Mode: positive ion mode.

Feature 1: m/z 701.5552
[86.1022,2] [184.0744,100][C5H15NO4P+] [185.0763,10] [349.2110,3] [373.2078,32] [374.2153,5]
Assignment: SM 34:2;O2, C39H77N2O6P, [M+H]+; sphingomyelin by its class-specific fragments. RT = 8.3 min

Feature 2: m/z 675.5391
[124.9984,5][C4HN2O3+] [175.0380,5] [184.0743,100][C5H15NO4P+] [185.0780,11] [209.0900,5] [223.0906,5] [230.1015,5] [326.1339,4] [351.2448,29] [393.1224,5] [542.2390,5]
Assignment: [M+H]+ of SM 32:1;O2, C37H75N2O6P (rule-based lipid annotation). RT = 7.6 min

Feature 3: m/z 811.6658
[135.0067,6] [136.0091,3] [179.0730,3] [184.0756,100][C12H10NO+] [185.0770,14] [187.0354,3] [207.9994,15][C5H7NO6P+] [231.0174,4] [253.1259,3] [296.9858,3] [364.2188,3] [385.2958,3] [407.9122,4] [670.4929,6]
Assignment: [M+H]+ of SM 42:3;O2, C47H91N2O6P (rule-based lipid annotation). RT = 7.7 min

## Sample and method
Organism or sample type: Mus musculus
Mass spectrometer: maXis 4G
Treatment: taurocholic acid gavage
Material: gallbladder
Extract: methanol-water (7:3)
Title: Bile acids gavage experiment
MassIVE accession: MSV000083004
